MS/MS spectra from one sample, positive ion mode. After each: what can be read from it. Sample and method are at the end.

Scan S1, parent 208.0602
116.049 [3]
134.062 [2]
144.045 [3]
148.038 [2]
162.055 [100] = C9H8NO2+ (CH2O2 lost)
163.058 [10]
190.049 [30] = C10H8NO3+ (H2O lost)
191.054 [2]
208.061 [17] = C10H10NO4+ precursor
Interpretation: C10H10NO4+; most likely C10H9NO4 as [M+H]+. No structure assigned. Estimated probability 0.98. Retention time: 92 s.
Chance of each structure for C10H9NO4 [M+H]+: 2-(6-hydroxy-2-oxo-1,3-dihydroindol-3-yl)acetic acid, O=C(O)CC1C(=O)Nc2cc(O)ccc21, p=8% | 2-(7-hydroxy-2-oxo-1,3-dihydroindol-3-yl)acetic acid, O=C(O)CC1C(=O)Nc2c(O)cccc21, p=7% | 2-(5-hydroxy-2-oxo-1,3-dihydroindol-3-yl)acetic acid, O=C(O)CC1C(=O)Nc2ccc(O)cc21 (in silico), p=5% | none of these, p=80%

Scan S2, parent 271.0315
92.049 [12] = C6H6N+ (piece *c1ccc(N)cc1)
108.045 [14] = C6H6NO+
110.060 [2]
116.028 [5] = C3H6N3S+
156.011 [100] = C6H6NO2S+ (piece *S(=O)(=O)c1ccc(N)cc1)
157.015 [9]
158.007 [3]
177.972 [1]
251.164 [1]
269.174 [2]
271.031 [51] = C9H11N4O2S2+ precursor
Interpretation: [M+H]+, C9H10N4O2S2, Cc1nnc(NS(=O)(=O)c2ccc(N)cc2)s1, sulfamethizole [level 2]. Compound class: Benzenoids > Benzene and substituted derivatives. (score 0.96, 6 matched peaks). Retention time: 132 s.

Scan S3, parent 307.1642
81.060 [3]
86.095 [5]
105.024 [3]
114.842 [4]
122.060 [5] = C7H8NO+
123.071 [4]
124.062 [3]
124.078 [7]
125.999 [4]
126.090 [4] = C7H12NO+
136.077 [48] = C8H10NO+
138.091 [51] = C8H12NO+
139.101 [5]
152.067 [12]
159.118 [5] = C12H15+
164.070 [100] = C9H10NO2+
165.073 [18]
168.070 [3]
170.077 [6]
182.080 [36] = C9H12NO3+
211.137 [3]
224.001 [4]
231.087 [4]
259.095 [3]
285.745 [3]
289.160 [13]
290.154 [6]
307.162 [23] = C16H23N2O4+ precursor
Interpretation: Ion formula C16H23N2O4+; adduct and structure open. Estimated probability 0.99. Retention time: 165 s.

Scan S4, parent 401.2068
83.049 [2] = C5H7O+
115.956 [3]
120.077 [3]
121.067 [8]
123.025 [3]
123.043 [12] = C7H7O2+
149.061 [10] = C9H9O2+
157.065 [2] = C11H9O+
165.052 [7]
220.133 [26] = C13H18NO2+
221.139 [4]
235.142 [4]
236.128 [28] = C13H18NO3+
237.134 [9]
237.160 [30] = C13H21N2O2+
238.163 [5]
245.192 [3]
253.154 [29] = C13H21N2O3+
254.158 [6]
280.139 [3]
331.024 [3]
334.936 [3]
366.833 [2]
381.171 [2]
383.203 [4]
399.202 [2]
399.305 [2]
401.208 [100]
Interpretation: C22H29N2O5+; most likely C22H28N2O5 as [M+H]+. No structure assigned. Estimated probability 0.94. Retention time: 172 s.
Chance of each structure for C22H28N2O5 [M+H]+: O=C(CCc1ccc(O)cc1)NCCCCNC(=O)CCc1ccc(O)c(O)c1 (in silico), p=22% | none of these, p=78%

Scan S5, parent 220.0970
105.037 [4]
117.002 [5]
129.912 [4]
131.070 [5] = C6H11O3+ (C6H3N lost)
132.079 [5]
139.026 [4]
159.067 [5]
162.044 [4]
165.052 [5]
169.012 [4]
170.967 [4]
172.061 [5]
172.980 [5]
174.090 [100] = C11H12NO+ (CH2O2 lost)
175.097 [25]
183.025 [5]
188.043 [4]
189.033 [5]
198.008 [4]
198.953 [8]
198.985 [6]
206.008 [4]
210.089 [4]
210.129 [7]
214.984 [4]
216.006 [5]
218.205 [4]
220.098 [79] = C12H14NO3+ precursor
Interpretation: Ion formula C12H14NO3+; adduct and structure open. Estimated probability 0.99. Retention time: 188 s.

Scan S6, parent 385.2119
121.065 [13] = C8H9O+
136.061 [1]
138.070 [1]
149.060 [12] = C9H9O2+
214.133 [1]
216.025 [1]
219.145 [1]
220.132 [52] = C13H18NO2+
221.134 [6]
237.079 [1]
237.112 [2]
237.159 [48] = C13H21N2O2+
237.192 [2]
238.133 [1]
238.167 [7]
250.078 [1]
259.135 [3] = C16H19O3+
282.098 [1]
284.053 [1]
300.267 [1]
319.975 [1]
337.109 [1]
346.081 [1]
359.156 [1]
368.207 [2]
381.315 [1]
383.204 [2]
385.212 [100] = C22H29N2O4+ precursor
Interpretation: Ion formula C22H29N2O4+; adduct and structure open. Estimated probability 0.99. Retention time: 192 s.

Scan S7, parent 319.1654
124.076 [5] = C7H10NO+
126.092 [3]
132.081 [2]
134.058 [11]
135.065 [4]
136.074 [5]
148.075 [71] = C9H10NO+
149.080 [9]
166.087 [100] = C9H12NO2+
167.091 [6]
168.100 [2]
176.070 [7] = C10H10NO2+
177.073 [2]
178.084 [3]
194.081 [65] = C10H12NO3+
195.083 [7]
231.150 [4] = C14H19N2O+ (C3H4O3 lost)
258.113 [3]
259.143 [8] = C15H19N2O2+ (C2H4O2 lost)
273.160 [24] = C16H21N2O2+ (CH2O2 lost)
274.164 [5]
291.170 [15] = C16H23N2O3+ (CO lost)
292.176 [2]
301.154 [34] = C17H21N2O3+ (H2O lost)
302.109 [2]
302.157 [8]
304.124 [2]
319.165 [35] = C17H23N2O4+ precursor
Interpretation: C17H23N2O4+; most likely C17H22N2O4 as [M+H]+. No structure assigned. Estimated probability 0.96. Retention time: 193 s.

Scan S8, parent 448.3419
107.051 [3]
121.064 [3]
128.069 [8]
156.104 [3]
159.121 [3]
161.115 [3]
161.132 [6] = C12H17+
221.023 [2]
255.214 [4]
256.212 [3]
263.139 [2]
273.222 [17] = C19H29O+
274.225 [5]
293.210 [3]
318.117 [2]
341.972 [2]
349.242 [2]
366.111 [2]
383.294 [5] = C26H39O2+ (CH7NO2 lost)
397.799 [3]
412.321 [6] = C27H42NO2+ (2 H2O lost)
428.317 [12]
429.303 [6]
430.332 [100] = C27H44NO3+ (H2O lost)
431.331 [23]
432.338 [4]
433.233 [3]
448.342 [79] = C27H46NO4+ precursor
Interpretation: Ion formula C27H46NO4+; adduct and structure open. Class: Steroids and steroid derivatives. Estimated probability 1.00. Retention time: 211 s.

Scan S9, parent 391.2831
107.080 [7]
119.087 [8] = C9H11+
133.102 [15] = C10H13+
143.084 [8] = C11H11+
145.099 [7]
147.117 [14] = C11H15+
148.121 [8]
159.115 [7]
171.118 [8] = C13H15+
173.132 [10] = C13H17+
175.120 [8]
201.163 [9] = C15H21+
207.141 [8]
211.156 [8]
213.161 [14]
227.143 [7]
261.185 [7] = C17H25O2+
317.237 [7]
319.243 [12] = C24H31+ (H8O4 lost)
337.251 [16] = C24H33O+ (3 H2O lost)
338.259 [7]
355.220 [10]
355.265 [100] = C24H35O2+ (2 H2O lost)
356.266 [21]
373.275 [65] = C24H37O3+ (H2O lost)
374.282 [24]
375.295 [9]
389.260 [7]
Interpretation: Ion formula C24H39O4+; adduct and structure open. Class: Steroids and steroid derivatives. Estimated probability 1.00. Retention time: 220 s.

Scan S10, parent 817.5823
95.087 [4]
185.131 [5] = C14H17+
241.197 [10] = C18H25+
251.183 [5]
278.109 [4]
319.238 [5]
343.122 [5]
354.257 [8]
355.262 [100] = C24H35O2+
356.270 [22]
357.270 [7]
371.254 [19]
373.273 [65] = C24H37O3+
374.274 [19]
389.263 [15]
390.276 [10]
391.286 [11] = C24H39O4+
392.281 [7]
407.278 [31] = C24H39O5+
408.280 [11]
505.198 [5]
505.883 [5]
652.064 [4]
752.466 [5]
799.605 [4]
800.590 [5]
815.319 [5]
817.578 [8] = C48H81O10+ precursor
Interpretation: Ion formula C48H81O10+; adduct and structure open. Estimated probability 1.00. Retention time: 238 s.
Chance of each structure for C24H40O5 [2M+H]+: Muricholic acid, CC(CCC(=O)O)C1CCC2C3C(O)C(O)C4CC(O)CCC4(C)C3CCC12C, p=30% | CC(CCC(=O)O)C1CCC2C3C(O)CC4CC(O)CCC4(C)C3C(O)CC12C, p=7% | none of these, p=63%

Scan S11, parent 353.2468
142.078 [7]
143.085 [7] = C11H11+
145.102 [32] = C11H13+
155.086 [9] = C12H11+
157.101 [9] = C12H13+
159.115 [12]
169.103 [14]
171.113 [7]
183.117 [13] = C14H15+
184.123 [10]
197.133 [9] = C15H17+
199.150 [13]
209.133 [23] = C16H17+
210.141 [8]
211.146 [10]
225.166 [13]
227.142 [10] = C16H19O+
235.148 [13] = C18H19+
245.151 [22]
271.169 [24] = C18H23O2+ (C6H10 lost)
272.174 [10]
285.183 [15] = C19H25O2+ (C5H8 lost)
297.181 [14]
311.199 [11] = C21H27O2+ (C3H6 lost)
317.225 [16] = C24H29+ (2 H2O lost)
335.237 [21] = C24H31O+ (H2O lost)
336.242 [13]
353.247 [100] = C24H33O2+ precursor
Interpretation: Ion formula C24H33O2+; adduct and structure open. Class: Steroids and steroid derivatives. Possibly formed in the source. Estimated probability 1.00. Retention time: 253 s.

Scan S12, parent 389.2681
101.060 [6] = C5H9O2+
119.085 [9] = C9H11+
125.081 [6]
131.086 [11] = C10H11+
133.104 [6]
145.101 [16] = C11H13+
151.112 [5] = C10H15O+
161.132 [17] = C12H17+
173.133 [10] = C13H17+
181.126 [10]
185.137 [8]
197.133 [8] = C15H17+
199.148 [6] = C15H19+
211.152 [8]
213.162 [7]
245.155 [7] = C16H21O2+
325.252 [6] = C23H33O+ (CH2O2 + H2O lost)
335.237 [6] = C24H31O+ (3 H2O lost)
337.249 [8]
353.247 [40] = C24H33O2+ (2 H2O lost)
354.246 [12]
355.261 [35]
356.273 [5]
371.151 [6]
371.258 [100] = C24H35O3+ (H2O lost)
372.260 [32]
373.273 [32]
374.280 [7]
Interpretation: Ion formula C24H37O4+; adduct and structure open. Class: Steroids and steroid derivatives. Estimated probability 1.00. Retention time: 270 s.

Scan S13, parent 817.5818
159.116 [2]
199.147 [2]
207.137 [1]
213.161 [3]
227.146 [1]
227.180 [2]
245.153 [4]
247.169 [2]
254.204 [1]
259.170 [2]
261.183 [1]
273.185 [1]
319.241 [2]
337.252 [3]
338.252 [2]
355.264 [100] = C24H35O2+
356.266 [25]
357.272 [3]
373.274 [67] = C24H37O3+
374.277 [13]
375.277 [2]
391.284 [6] = C24H39O4+
392.289 [3]
781.560 [2]
799.569 [7] = C48H79O9+ (H2O lost)
800.573 [5]
801.583 [1]
817.583 [22] = C48H81O10+ precursor
Interpretation: Ion formula C48H81O10+; adduct and structure open. Estimated probability 1.00. Retention time: 274 s.
Chance of each structure for C24H40O5 [2M+H]+: cholic acid, CC(CCC(=O)O)C1CCC2C3C(O)CC4CC(O)CCC4(C)C3CC(O)C12C, p=30% | none of these, p=70%

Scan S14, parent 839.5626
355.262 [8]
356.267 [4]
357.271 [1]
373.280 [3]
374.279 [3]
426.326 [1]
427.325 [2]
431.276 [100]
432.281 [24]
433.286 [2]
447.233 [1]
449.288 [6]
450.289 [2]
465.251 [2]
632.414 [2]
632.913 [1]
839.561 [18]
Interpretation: Ion formula C48H80NaO10+; adduct and structure open. Estimated probability 1.00. Retention time: 274 s.

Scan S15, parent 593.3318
124.076 [7] = C7H10NO+
140.069 [11]
164.071 [11] = C9H10NO2+
180.102 [60] = C10H14NO2+
181.105 [4]
183.115 [3]
185.041 [2]
211.125 [4]
212.124 [3]
225.138 [3]
301.154 [3]
303.123 [4]
303.170 [49] = C17H23N2O3+
304.172 [6]
343.165 [100] = C19H23N2O4+
344.169 [24]
345.178 [4]
407.226 [4]
439.292 [3]
466.233 [8] = C26H32N3O5+
467.251 [5] = C27H35N2O5+
468.252 [6]
469.255 [6] = C28H37O6+
573.274 [3]
590.300 [8]
591.177 [3]
591.319 [39]
593.335 [16] = C33H45N4O6+ precursor
Interpretation: C33H45N4O6+; most likely C33H44N4O6 as [M+H]+. No structure assigned. Estimated probability 0.93. Retention time: 276 s.
Chance of each structure for C33H44N4O6 [M+H]+: Urobilinogen, CCC1=C(C)C(Cc2[nH]c(Cc3[nH]c(CC4NC(=O)C(C)=C4CC)c(C)c3CCC(=O)O)c(CCC(=O)O)c2C)NC1=O, p=47% | CCC1=C(C)C(Cc2[nH]c(Cc3[nH]c(CC4NC(=O)C(CC)=C4C)c(C)c3CCC(=O)O)c(CCC(=O)O)c2C)NC1=O, p=14% | none of these, p=39%

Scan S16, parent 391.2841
131.088 [3]
133.101 [3]
137.097 [4]
145.102 [4]
147.119 [2]
159.117 [4] = C12H15+
161.131 [5]
165.125 [3]
191.130 [2]
193.121 [4]
199.146 [4]
200.156 [3]
207.145 [2]
213.162 [3]
227.142 [2]
227.179 [3] = C17H23+
229.149 [3]
261.186 [3] = C17H25O2+
319.243 [3] = C24H31+ (H8O4 lost)
320.245 [3]
337.254 [18] = C24H33O+ (3 H2O lost)
338.256 [8]
355.263 [100] = C24H35O2+ (2 H2O lost)
356.266 [16]
357.265 [5]
373.273 [61] = C24H37O3+ (H2O lost)
374.273 [12]
391.284 [5] = C24H39O4+ precursor
Interpretation: Formula C24H38O4, ion [M+H]+. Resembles 3a,7k-chenodeoxy-cholic-acid (CC(CCC(=O)O)C1CCC2C3C(=O)CC4CC(O)CCC4(C)C3CCC12C) but not peak for peak; possibly an isomer. Class: Lipids and lipid-like molecules > Steroids and steroid derivatives. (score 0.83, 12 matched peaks). Retention time: 294 s.

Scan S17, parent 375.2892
108.059 [8]
109.104 [9]
119.084 [11]
131.087 [7]
135.110 [8]
137.122 [7]
145.099 [8]
147.114 [15]
149.135 [14]
157.024 [8]
161.132 [15] = C12H17+
163.155 [8]
195.139 [14] = C12H19O2+
201.162 [8] = C15H21+
209.116 [7] = C12H17O3+
257.138 [11]
263.203 [10]
288.099 [8]
310.672 [10]
311.285 [7]
321.247 [8]
339.269 [9] = C24H35O+ (2 H2O lost)
340.272 [10]
355.267 [13]
357.279 [100] = C24H37O2+ (H2O lost)
358.234 [9]
358.278 [22]
373.271 [7]
Interpretation: Ion formula C24H39O3+; adduct and structure open. Class: Steroids and steroid derivatives. Estimated probability 1.00. Retention time: 295 s.

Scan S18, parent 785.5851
135.119 [2]
139.079 [2]
149.134 [2]
161.136 [4]
163.147 [3]
175.149 [2]
195.138 [4]
201.166 [7]
215.183 [3]
221.152 [3]
247.169 [5] = C16H23O2+
261.192 [2]
275.203 [4] = C18H27O2+
290.219 [2]
301.216 [2]
339.271 [3]
340.269 [2]
355.261 [4]
357.279 [100] = C24H37O2+
358.282 [17]
359.277 [3]
375.289 [13] = C24H39O3+
376.285 [4]
393.293 [2]
449.252 [2]
522.561 [2]
685.253 [2]
785.584 [2] = C48H81O8+ precursor
Interpretation: Ion formula C48H81O8+; adduct and structure open. Estimated probability 1.00. Retention time: 311 s.
Chance of each structure for C24H40O4 [2M+H]+: ChenoDeoxyCholic acid, CC(CCC(=O)O)C1CCC2C3C(O)CC4CC(O)CCC4(C)C3CCC12C, p=30% | Hyodeoxycholic acid, CC(CCC(=O)O)C1CCC2C3CC(O)C4CC(O)CCC4(C)C3CCC12C, p=6% | none of these, p=64%

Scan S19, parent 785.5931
135.116 [2]
147.118 [2]
149.133 [3]
161.133 [3]
175.149 [2]
181.124 [2]
189.165 [2]
193.124 [1]
195.137 [4] = C12H19O2+
201.165 [2]
203.178 [2]
207.137 [2]
215.181 [4]
221.152 [1]
235.169 [1]
243.210 [2]
247.169 [3]
257.231 [1]
275.201 [2]
301.215 [1]
321.256 [1]
339.268 [4]
357.279 [100] = C24H37O2+
358.282 [27]
359.287 [4]
375.289 [13] = C24H39O3+
376.296 [3]
785.589 [2] = C48H81O8+ precursor
Interpretation: Ion formula C48H81O8+; adduct and structure open. Class: Steroids and steroid derivatives. Estimated probability 1.00. Retention time: 311 s.
Chance of each structure for C24H40O4 [2M+H]+: ChenoDeoxyCholic acid, CC(CCC(=O)O)C1CCC2C3C(O)CC4CC(O)CCC4(C)C3CCC12C, p=30% | Hyodeoxycholic acid, CC(CCC(=O)O)C1CCC2C3CC(O)C4CC(O)CCC4(C)C3CCC12C, p=6% | none of these, p=64%

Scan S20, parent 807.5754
133.102 [2]
163.144 [2]
201.173 [4]
357.278 [27]
358.281 [8]
359.286 [2]
375.286 [2]
409.188 [2]
413.231 [6]
415.201 [2]
415.282 [100]
416.194 [3]
416.249 [3]
416.286 [24]
417.285 [7]
431.240 [5]
432.267 [2]
433.290 [24]
434.295 [6]
449.257 [12] = C25H37O7+
450.263 [3]
467.254 [2]
506.185 [2]
590.939 [2]
777.555 [2]
787.520 [3]
805.531 [4]
807.574 [5] = C48H80NaO8+ precursor
Interpretation: Ion formula C48H80NaO8+; adduct and structure open. Class: Steroids and steroid derivatives. Estimated probability 1.00. Retention time: 311 s.

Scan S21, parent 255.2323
81.069 [13] = C6H9+
83.085 [28] = C6H11+
85.101 [21] = C6H13+
95.086 [11] = C7H11+
97.065 [11] = C6H9O+
97.101 [31] = C7H13+
107.088 [13]
109.099 [16]
111.080 [14] = C7H11O+
115.076 [10] = C6H11O2+
121.102 [23] = C9H13+
123.117 [16] = C9H15+
125.094 [23]
135.119 [28]
139.112 [29] = C9H15O+
143.106 [11] = C8H15O2+
149.132 [21]
153.128 [12] = C10H17O+
163.146 [18]
167.143 [20] = C11H19O+ (C5H12O lost)
171.140 [11]
181.160 [17] = C12H21O+ (C4H10O lost)
185.152 [13] = C11H21O2+ (C5H10 lost)
219.211 [100] = C16H27+ (2 H2O lost)
220.216 [12]
237.220 [98] = C16H29O+ (H2O lost)
238.223 [21]
255.230 [21] = C16H31O2+ precursor
Interpretation: Ion formula C16H31O2+; adduct and structure open. Estimated probability 1.00. Retention time: 340 s.

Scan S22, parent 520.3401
104.106 [18] = C5H14NO+
116.063 [6]
119.084 [7]
120.965 [7]
125.004 [6]
155.011 [8] = C3H8O5P+
160.072 [8]
164.119 [8]
165.093 [8]
184.074 [73] = C5H15NO4P+
185.078 [6]
231.990 [7]
238.032 [6]
242.267 [6]
287.235 [7]
337.271 [11]
349.897 [8]
384.844 [7]
389.776 [13]
435.173 [6]
445.532 [7]
467.220 [7]
469.992 [7]
481.040 [7]
498.010 [7]
508.744 [11]
518.244 [7]
520.343 [100] = C26H51NO7P+ precursor
Interpretation: lysophosphatidylcholine; LPC 18:2; C26H50NO7P; [M+H]+. Retention time: 353 s.

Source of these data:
Species: Homo sapiens
Instrument: impact
Method: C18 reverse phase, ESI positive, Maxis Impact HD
Time: day 6
Clinical group: healthy
Material: feces
Extract: ethanol-water (9:1)
Dataset: Malawi Legume Study
Tags: Stool, metabolomics
